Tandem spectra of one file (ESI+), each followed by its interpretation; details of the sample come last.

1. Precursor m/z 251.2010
81.0701 (36) "C6H9+ (C10H18O2 lost)"
85.0649 (45) "C5H9O+ (C11H18O lost)"
91.0545 (24) "C7H7+ (C9H20O2 lost)"
93.0700 (63) "C7H9+ (C9H18O2 lost)"
95.0857 (51) "C7H11+ (C9H16O2 lost)"
99.0442 (38) "C5H7O2+ (C11H20 lost)"
105.0701 (57) "C8H9+ (C8H18O2 lost)"
107.0856 (53) "C8H11+ (C8H16O2 lost)"
109.0648 (42) "C7H9O+ (C9H18O lost)"
109.1013 (28) "C8H13+ (C8H14O2 lost)"
111.0805 (26) "C7H11O+ (C9H16O lost)"
119.0857 (53) "C9H11+ (C7H16O2 lost)"
121.1012 (37)
123.0806 (50)
123.1169 (32) "C9H15+ (C7H12O2 lost)"
125.0962 (43) "C8H13O+ (C8H14O lost)"
131.0856 (26) "C10H11+ (C6H16O2 lost)"
133.1012 (88)
135.0808 (28)
135.1167 (23) "C10H15+ (C6H12O2 lost)"
145.1015 (57)
147.1170 (29) "C11H15+ (C5H12O2 lost)"
149.0965 (25)
151.1117 (41) "C10H15O+ (C6H12O lost)"
159.1170 (70)
161.1328 (62) "C12H17+ (C4H10O2 lost)"
163.1119 (35) "C11H15O+ (C5H12O lost)"
169.1224 (54) "C10H17O2+ (C6H10 lost)"
173.1331 (29) "C13H17+ (C3H10O2 lost)"
175.1121 (41)
175.1482 (89) "C13H19+ (C3H8O2 lost)"
191.1431 (27) "C13H19O+ (C3H8O lost)"
201.1640 (90) "C15H21+ (CH6O2 lost)"
219.1746 (100) "C15H23O+ (CH4O lost)"
233.1539 (50)
251.2023 (25) "C16H27O2+ precursor"
-> Ion formula C16H27O2+; adduct and structure open. Estimated probability 1.00. Retention 634 s.

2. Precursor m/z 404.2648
81.0701 (17) "C6H9+"
85.0650 (21) "C5H9O+"
93.0698 (22) "C7H9+"
95.0494 (12) "C6H7O+"
95.0857 (23) "C7H11+"
97.0649 (14) "C6H9O+"
99.0443 (17) "C5H7O2+"
105.0701 (13) "C8H9+"
107.0857 (17) "C8H11+"
109.0649 (28) "C7H9O+"
111.0803 (21) "C7H11O+"
113.0597 (18) "C6H9O2+"
119.0858 (12) "C9H11+"
121.0650 (13) "C8H9O+"
121.1013 (22)
123.0805 (20)
125.0963 (26) "C8H13O+"
129.0183 (99) "C5H5O4+"
133.1014 (18)
135.0806 (15)
137.0965 (13) "C9H13O+"
139.0753 (17) "C8H11O2+"
149.0966 (15)
151.1119 (14) "C10H15O+"
153.0910 (11) "C9H13O2+"
159.1172 (13) "C12H15+"
165.0917 (11) "C10H13O2+"
167.0704 (11) "C9H11O3+"
167.1066 (11) "C10H15O2+"
173.1329 (11) "C13H17+"
183.1021 (14) "C10H15O3+"
185.0812 (100) "C9H13O4+"
213.1283 (13) "C15H17O+ (C5H21NO6 lost)"
225.0920 (11)
253.1804 (14) "C15H25O3+ (C5H13NO4 lost)"
259.1541 (25) "C13H23O5+ (C7H15NO2 lost)"
-> Ion formula C20H38NO7+; adduct and structure open. Estimated probability 0.91. Retention 634 s.

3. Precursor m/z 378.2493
89.0599 (2)
93.0701 (1)
95.0486 (1)
111.0077 (3) "C5H3O3+"
113.0598 (1)
127.0756 (2)
129.0184 (100) "C5H5O4+"
133.1012 (1)
139.0027 (3)
147.0807 (2)
151.0970 (1)
157.0135 (9) "C6H5O5+"
185.0811 (88) "C9H13O4+ (C9H23NO3 lost)"
199.1695 (2)
213.0761 (1)
259.1543 (17) "C13H23O5+ (C5H13NO2 lost)"
-> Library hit: Tributyl citrate; C18H32O7; [M+NH4]+; CCCCOC(=O)CC(O)(CC(=O)OCCCC)C(=O)OCCCC. Belongs to Organic acids and derivatives > Carboxylic acids and derivatives. Retention 635 s.

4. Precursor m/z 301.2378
79.0545 (2)
81.0701 (3)
83.0857 (10) "C6H11+"
93.0700 (2)
97.1013 (38) "C7H13+"
107.0856 (9) "C8H11+ (C9H22O4 lost)"
111.0805 (1)
125.0962 (56) "C8H13O+ (C9H20O3 lost)"
135.0805 (4)
143.1068 (4) "C8H15O2+ (C9H18O2 lost)"
153.0912 (5) "C9H13O2+ (C8H20O2 lost)"
171.1017 (15) "C9H15O3+ (C8H18O lost)"
189.1122 (100) "C9H17O4+ (C8H16 lost)"
-> Ion C17H33O4+, likely [M+H]+ of C17H32O4; structure open. Likely class: Fatty Acyls. Estimated probability 0.99. Retention 639 s.
Possible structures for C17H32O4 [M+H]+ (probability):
  0.09 Dibutyl nonanedioate, CCCCOC(=O)CCCCCCCC(=O)OCCCC
  0.04 bis(2-methylpropyl) nonanedioate, CC(C)COC(=O)CCCCCCCC(=O)OCC(C)C
  0.87 none of these

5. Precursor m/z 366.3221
83.0858 (2)
85.1014 (22) "C6H13+"
87.0443 (1)
89.0599 (100)
97.1013 (3)
99.1169 (3)
107.0704 (6) "C4H11O3+"
107.0856 (1)
133.0860 (42)
145.1013 (1)
151.0968 (7) "C6H15O4+"
155.1799 (1)
162.1279 (1)
177.1124 (11)
195.1228 (34) "C8H19O5+ (C11H25N lost)"
199.1685 (1)
199.2063 (1)
201.1638 (1)
243.2322 (4)
305.2689 (1)
349.2953 (41) "C19H41O5+ (NH3 lost)"
-> Ion C19H44NO5+, likely [M+NH4]+ of C19H40O5; structure open. Estimated probability 0.98. Retention 641 s.
Possible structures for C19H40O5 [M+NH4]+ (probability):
  0.49 2-[2-[2-(2-undecoxyethoxy)ethoxy]ethoxy]ethanol, CCCCCCCCCCCOCCOCCOCCOCCO
  0.51 none of these

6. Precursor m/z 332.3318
81.0702 (1)
85.1013 (1)
91.0543 (41) "C7H7+"
95.0858 (2) "C7H11+"
97.1013 (1)
107.0856 (1)
109.1014 (1)
113.0962 (1)
115.1121 (1)
119.0856 (2) "C9H11+"
123.0806 (1)
125.0963 (1)
155.1068 (1)
187.1337 (1)
203.1269 (1)
240.2688 (25) "C16H34N+ (C7H8 lost)"
251.2009 (2)
283.2267 (1)
332.3315 (100) "C23H42N+ precursor"
-> [M]+ of C23H42N: Benzyl-dimethyl-tetradecylammonium, CCCCCCCCCCCCCC[N+](C)(C)Cc1ccccc1, or an isomer much like it. Likely class: Benzene and substituted derivatives. Estimated probability 0.96. Retention 642 s.
Possible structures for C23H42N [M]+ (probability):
  0.96 Benzyl-dimethyl-tetradecylammonium, CCCCCCCCCCCCCC[N+](C)(C)Cc1ccccc1
  0.04 none of these

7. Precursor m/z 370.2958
77.0393 (1)
85.1014 (27) "C6H13+"
89.0599 (32)
91.0543 (2)
93.0701 (10) "C7H9+"
95.0494 (3)
95.0857 (1)
103.0545 (1)
119.0494 (1)
119.0857 (2)
121.0649 (81) "C8H9O+"
125.0963 (2)
127.1482 (2)
133.0861 (19)
135.0807 (1)
139.0755 (8) "C8H11O2+"
147.0807 (5) "C10H11O+"
149.0962 (1)
161.1326 (2)
165.0912 (57) "C10H13O2+"
167.1062 (1)
183.1017 (3)
209.1176 (5)
219.1741 (1)
227.1281 (100) "C12H19O4+ (C9H21N lost)"
247.2060 (1)
249.1486 (3)
291.2322 (1)
-> Ion C21H40NO4+, likely [M+NH4]+ of C21H36O4; structure open. Likely class: Phenol ethers. Estimated probability 0.99. Retention 645 s.
Possible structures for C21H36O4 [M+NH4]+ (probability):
  0.29 CCCCCCC(C)(C)c1ccc(OCCOCCOCCO)cc1
  0.71 none of these

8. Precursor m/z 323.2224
79.0545 (9) "C6H7+"
81.0702 (8) "C6H9+"
83.0859 (4) "C6H11+"
91.0542 (3)
93.0701 (12) "C7H9+"
95.0857 (5) "C7H11+"
97.1014 (10) "C7H13+"
98.9843 (3)
99.0806 (12) "C6H11O+"
107.0857 (20) "C8H11+"
109.0649 (6) "C7H9O+"
109.1013 (15) "C8H13+"
111.0806 (5) "C7H11O+"
117.0700 (4) "C9H9+"
119.0855 (4)
125.0962 (20) "C8H13O+ (C11H18O3 lost)"
135.0806 (15)
145.1014 (3)
147.1173 (3)
151.1120 (12) "C10H15O+ (C9H16O3 lost)"
153.0912 (12) "C9H13O2+ (C10H18O2 lost)"
165.0912 (71) "C10H13O2+ (C9H18O2 lost)"
165.1275 (3)
171.1019 (21) "C9H15O3+ (C10H16O lost)"
175.1121 (4) "C12H15O+ (C7H16O3 lost)"
177.1276 (8) "C12H17O+ (C7H14O3 lost)"
179.1067 (8) "C11H15O2+ (C8H16O2 lost)"
181.1227 (3)
193.0862 (4) "C11H13O3+ (C8H18O lost)"
193.1225 (100) "C12H17O2+ (C7H14O2 lost)"
203.1279 (11) "C10H19O4+ (C9H12 lost)"
205.1595 (4) "C14H21O+ (C5H10O3 lost)"
245.1902 (23) "C17H25O+ (C2H6O3 lost)"
263.2011 (12) "C17H27O2+ (C2H4O2 lost)"
273.1848 (8) "C18H25O2+ (CH6O2 lost)"
291.1958 (92) "C18H27O3+ (CH4O lost)"
-> Ion C19H31O4+, likely [M+H]+ of C19H30O4; structure open. Estimated probability 0.97. Retention 648 s.

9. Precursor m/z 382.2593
81.0701 (7) "C6H9+"
85.0649 (12) "C5H9O+"
93.0700 (18) "C7H9+"
95.0491 (8) "C6H7O+"
95.0856 (15) "C7H11+"
105.0698 (6) "C8H9+"
107.0856 (10) "C8H11+"
109.0649 (27) "C7H9O+"
109.1013 (9) "C8H13+"
111.0805 (9) "C7H11O+"
121.0649 (20) "C8H9O+"
123.0805 (26)
123.1168 (6) "C9H15+"
125.0962 (32) "C8H13O+"
133.1012 (18)
135.0805 (70)
149.0967 (8)
151.1118 (81) "C10H15O+"
157.1018 (6) "C12H13+"
163.1122 (7) "C11H15O+"
167.1066 (6) "C10H15O2+"
169.1223 (13) "C10H17O2+"
173.0963 (16) "C12H13O+"
175.1120 (14) "C12H15O+"
179.1067 (14) "C11H15O2+"
187.1118 (68) "C13H15O+ (C8H21NO4 lost)"
193.1225 (9) "C12H17O2+ (C9H19NO3 lost)"
199.1116 (10) "C14H15O+ (C7H21NO4 lost)"
205.1226 (20) "C13H17O2+ (C8H19NO3 lost)"
215.1431 (12)
233.1541 (14) "C15H21O2+ (C6H15NO3 lost)"
251.1642 (37) "C15H23O3+ (C6H13NO2 lost)"
279.1747 (24) "C20H23O+ (CH13NO4 lost)"
297.1852 (73) "C20H25O2+ (CH11NO3 lost)"
315.1958 (100) "C20H27O3+ (CH9NO2 lost)"
333.2063 (48) "C20H29O4+ (CH7NO lost)"
-> Ion formula C21H36NO5+; adduct and structure open. Estimated probability 0.99. Retention 649 s.

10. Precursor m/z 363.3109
81.0701 (9) "C6H9+"
83.0856 (12) "C6H11+"
85.0649 (8) "C5H9O+"
85.1013 (23) "C6H13+"
89.0599 (87)
95.0856 (13) "C7H11+"
97.0651 (7) "C6H9O+"
97.1012 (11) "C7H13+"
99.0802 (12) "C6H11O+"
101.0962 (10) "C6H13O+"
105.0700 (8) "C8H9+"
107.0854 (10) "C8H11+"
109.0648 (7) "C7H9O+"
109.1011 (13) "C8H13+"
111.0805 (8) "C7H11O+"
111.1167 (12) "C8H15+"
113.1327 (17) "C8H17+"
117.0911 (100) "C6H13O2+"
119.0854 (8) "C9H11+"
121.1012 (8)
123.1167 (6) "C9H15+"
125.0961 (12) "C8H13O+"
133.0861 (27)
135.0809 (7)
145.1011 (7) "C11H13+"
147.1164 (9) "C11H15+"
149.0964 (15)
151.1113 (6) "C10H15O+"
171.1744 (41) "C11H23O+ (C9H20O4 lost)"
173.1170 (6) "C9H17O3+ (C11H26O2 lost)"
195.1228 (16) "C8H19O5+ (C12H24 lost)"
212.9737 (27)
229.2165 (41) "C14H29O2+ (C6H14O3 lost)"
264.1505 (12)
314.1834 (7)
363.3127 (18) "C20H43O5+ precursor"
-> Ion C20H43O5+, likely [M+H]+ of C20H42O5; structure open. Likely class: Organooxygen compounds. Estimated probability 0.96. Retention 651 s.

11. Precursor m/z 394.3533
83.0858 (2)
85.0650 (2)
85.1014 (56) "C6H13+"
87.0442 (7) "C4H7O2+"
89.0599 (100)
93.0699 (1)
95.0856 (1)
97.1014 (3)
99.0442 (1)
99.1171 (5) "C7H15+"
103.0393 (3)
107.0705 (7) "C4H11O3+"
111.1171 (4)
113.0962 (5) "C7H13O+"
113.1324 (4) "C8H17+"
117.0909 (1)
127.1482 (2)
133.0860 (55)
149.0966 (1)
151.0967 (8) "C6H15O4+"
163.0967 (2)
177.1124 (15)
191.0919 (1)
195.1228 (95) "C8H19O5+ (C13H29N lost)"
271.2622 (1)
351.0561 (3)
352.0580 (27)
359.2798 (6)
377.3266 (69) "C21H45O5+ (NH3 lost)"
394.3492 (1) "C21H48NO5+ precursor"
-> Ion C21H48NO5+, likely [M+NH4]+ of C21H44O5; structure open. Likely class: Organooxygen compounds. Estimated probability 0.98. Retention 652 s.
Possible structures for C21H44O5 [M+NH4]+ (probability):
  0.39 2-[2-[2-(2-tridecoxyethoxy)ethoxy]ethoxy]ethanol, CCCCCCCCCCCCCOCCOCCOCCOCCO
  0.11 2-[2-[2-[2-(11-methyldodecoxy)ethoxy]ethoxy]ethoxy]ethanol, CC(C)CCCCCCCCCCOCCOCCOCCOCCO
  0.03 CCCCCCCCCC(C)CCOCCOCCOCCOCCO (in silico)
  0.47 none of these

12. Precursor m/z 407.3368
83.0858 (2) "C6H11+"
85.1014 (18) "C6H13+"
87.0443 (2) "C4H7O2+"
89.0599 (100)
97.1013 (3) "C7H13+"
99.1169 (2) "C7H15+"
107.0704 (2)
111.1170 (2) "C8H15+"
113.1325 (1) "C8H17+"
117.0911 (2) "C6H13O2+"
130.0864 (1)
133.0860 (42)
151.0966 (3) "C6H15O4+"
169.1953 (1) "C12H25+"
177.1123 (7)
195.1229 (3) "C8H19O5+"
239.1492 (8) "C10H23O6+ (C12H24 lost)"
257.2478 (2)
407.3370 (3) "C22H47O6+ precursor"
-> [M+H]+ of Laureth-5 (C22H46O6); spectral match. C(CCCCCCCCCCC)OCCOCCOCCOCCOCCO Chain, branch and double-bond positions are not determined. Retention 655 s.

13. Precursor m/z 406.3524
83.0858 (1)
85.1014 (16) "C6H13+"
87.0441 (1)
88.0759 (2)
89.0599 (100)
91.0756 (1)
95.0493 (1)
97.1013 (2)
99.1169 (2)
107.0703 (6) "C4H11O3+"
111.1171 (2)
117.0909 (3)
121.1013 (1)
127.1482 (1)
133.0861 (47)
151.0969 (8) "C6H15O4+"
177.1125 (12)
195.1228 (40) "C8H19O5+"
239.2377 (1)
251.0468 (2)
257.2477 (5) "C16H33O2+ (C6H15NO3 lost)"
301.2742 (1)
319.2837 (2)
363.3109 (44) "C20H43O5+ (C2H5N lost)"
371.2585 (1)
-> Ion formula C22H48NO5+; adduct and structure open. Likely class: Organooxygen compounds. Estimated probability 0.99. Retention 656 s.

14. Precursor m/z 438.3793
83.0857 (3)
85.0651 (2)
85.1014 (24) "C6H13+"
87.0442 (3)
89.0598 (100)
93.0701 (2)
95.0855 (3)
97.1014 (2)
99.1171 (4)
107.0704 (3)
107.0857 (2)
109.0651 (2)
109.1014 (2)
111.0808 (2)
111.1170 (2)
113.1326 (3)
117.0546 (5) "C5H9O3+"
117.0910 (5) "C6H13O2+"
119.0858 (2)
121.1013 (2)
123.0806 (2)
125.0960 (2)
127.1483 (2)
133.0860 (75)
149.0963 (2)
151.0968 (7) "C6H15O4+"
151.1117 (2)
159.1172 (2)
167.1068 (3)
177.1123 (14)
183.2116 (2)
195.1227 (5) "C8H19O5+"
229.2172 (2)
239.1491 (55) "C10H23O6+ (C13H29N lost)"
271.2630 (2)
421.3529 (26) "C23H49O6+ (NH3 lost)"
-> Ion C23H52NO6+, likely [M+NH4]+ of C23H48O6; structure open. Likely class: Organooxygen compounds. Estimated probability 0.98. Retention 659 s.
Possible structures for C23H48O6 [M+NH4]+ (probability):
  0.30 2-[2-[2-[2-(2-tridecoxyethoxy)ethoxy]ethoxy]ethoxy]ethanol, CCCCCCCCCCCCCOCCOCCOCCOCCOCCO
  0.70 none of these

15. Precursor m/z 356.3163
81.0700 (20) "C6H9+"
83.0857 (22) "C6H11+"
93.0699 (6) "C7H9+"
95.0856 (44) "C7H11+"
97.0650 (7) "C6H9O+"
97.1013 (21) "C7H13+"
105.0700 (4) "C8H9+"
107.0854 (6) "C8H11+"
109.1012 (45) "C8H13+"
111.0804 (10) "C7H11O+"
111.1169 (17) "C8H15+"
119.0856 (10) "C9H11+"
121.1013 (9)
123.1169 (5) "C9H15+"
125.0964 (4) "C8H13O+"
127.1117 (51) "C8H15O+"
129.1274 (6) "C8H17O+"
133.1011 (9)
135.1168 (9) "C10H15+"
137.0963 (6) "C9H13O+"
145.1221 (4) "C8H17O2+"
147.1166 (6) "C11H15+"
149.1329 (5) "C11H17+"
151.1481 (10) "C11H19+"
175.1482 (51) "C13H19+ (C8H23NO3 lost)"
177.1638 (22) "C13H21+ (C8H21NO3 lost)"
193.1587 (32) "C13H21O+ (C8H21NO2 lost)"
195.1742 (17) "C13H23O+ (C8H19NO2 lost)"
210.1855 (4) "C13H24NO+ (C8H18O2 lost)"
211.1691 (18) "C13H23O2+ (C8H19NO lost)"
212.2010 (100) "C13H26NO+ (C8H16O2 lost)"
228.1960 (91) "C13H26NO2+ (C8H16O lost)"
229.1797 (8) "C13H25O3+ (C8H17N lost)"
284.2586 (10) "C17H34NO2+ (C4H8O lost)"
339.2903 (8) "C21H39O3+ (NH3 lost)"
356.3188 (12) "C21H42NO3+ precursor"
-> Ion formula C21H42NO3+; adduct and structure open. Estimated probability 0.94. Retention 663 s.

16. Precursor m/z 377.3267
85.0648 (4)
85.1014 (39) "C6H13+"
89.0598 (100)
95.0857 (5) "C7H11+"
103.0755 (9) "C5H11O2+"
107.0703 (6) "C4H11O3+"
107.0855 (6) "C8H11+"
109.1012 (5) "C8H13+"
119.0854 (4) "C9H11+"
121.1012 (4)
123.0805 (6)
133.0860 (45)
135.1167 (4) "C10H15+"
145.1009 (4) "C11H13+"
151.0964 (9) "C6H15O4+"
151.1501 (4)
177.1123 (7)
195.1228 (40) "C8H19O5+ (C13H26 lost)"
-> Ion formula C21H45O5+; adduct and structure open. Likely class: Organooxygen compounds. Estimated probability 1.00. Retention 665 s.

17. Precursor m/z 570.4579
83.0856 (3) "C6H11+"
85.0650 (1)
85.1014 (16) "C6H13+"
87.0442 (5) "C4H7O2+"
89.0598 (100) "C4H9O2+"
93.0700 (1)
97.1013 (4) "C7H13+"
99.0443 (1)
99.1169 (3) "C7H15+"
107.0704 (2) "C4H11O3+"
111.1171 (3) "C8H15+"
113.1327 (2) "C8H17+"
117.0910 (6) "C6H13O2+"
123.0804 (1)
125.0965 (1)
125.1326 (2) "C9H17+"
127.1482 (1) "C9H19+"
130.0863 (1)
131.0705 (1) "C6H11O3+"
133.0860 (62)
135.0806 (1)
135.1014 (1) "C6H15O3+"
151.1119 (1)
177.1123 (19) "C8H17O4+"
183.2112 (3) "C13H27+"
221.1385 (3) "C10H21O5+"
227.2371 (2) "C15H31O+"
239.1486 (2) "C10H23O6+"
271.2632 (7) "C17H35O2+"
283.1758 (3) "C12H27O7+"
315.2899 (4)
327.2018 (2) "C14H31O8+"
371.2273 (7) "C16H35O9+ (C13H29N lost)"
553.4305 (11) "C29H61O9+ (NH3 lost)"
570.4579 (3) "C29H64NO9+ precursor"
-> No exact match. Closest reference: Polidocanol, CCCCCCCCCCCCOCCOCCOCCOCCOCCOCCOCCOCCOCCO ([M+NH4]+ 600.4681), shifted by -30.0106 (-CH2O). Formula C29H60O9, [M+NH4]+. The scaffold is a hypothesis. Retention 667 s.

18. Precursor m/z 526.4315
83.0856 (3)
85.1013 (16) "C6H13+"
87.0441 (4)
89.0598 (100)
91.0755 (1)
95.0854 (1)
97.1012 (4)
99.1168 (3)
107.0703 (1)
111.0806 (1)
111.1169 (3)
113.1325 (2)
117.0910 (4) "C6H13O2+"
125.1326 (1)
133.0860 (60)
177.1122 (20)
183.2112 (3)
221.1380 (3)
227.2368 (2)
239.1489 (2)
271.2637 (6) "C17H35O2+"
283.1751 (3)
315.2896 (5)
327.2016 (12) "C14H31O8+ (C13H29N lost)"
421.3519 (1)
465.3798 (1)
509.4047 (15) "C27H57O8+ (NH3 lost)"
526.4357 (1) "C27H60NO8+ precursor"
-> Ion C27H60NO8+, likely [M+NH4]+ of C27H56O8; structure open. Likely class: Organooxygen compounds. Estimated probability 0.96. Retention 668 s.
Possible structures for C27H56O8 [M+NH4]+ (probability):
  0.19 CCCCCCCCCCCCCOCCOCCOCCOCCOCCOCCOCCO
  0.10 CCCCCCCCCCCC(C)OCCOCCOCCOCCOCCOCCOCCO (in silico)
  0.71 none of these

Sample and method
Source given for the study: environmental samples
Acquired on: Q Exactive
Preparation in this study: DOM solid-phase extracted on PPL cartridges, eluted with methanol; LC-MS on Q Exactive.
This injection: material: seawater dissolved organic matter (PPL extract); extract: PPL solid-phase extraction, methanol; setting: water depth 25 m
Dataset: DOM - Patagonia Fjord
Keywords: DOM, non-targted metabolomics, Sea water, Patagonia
Accession: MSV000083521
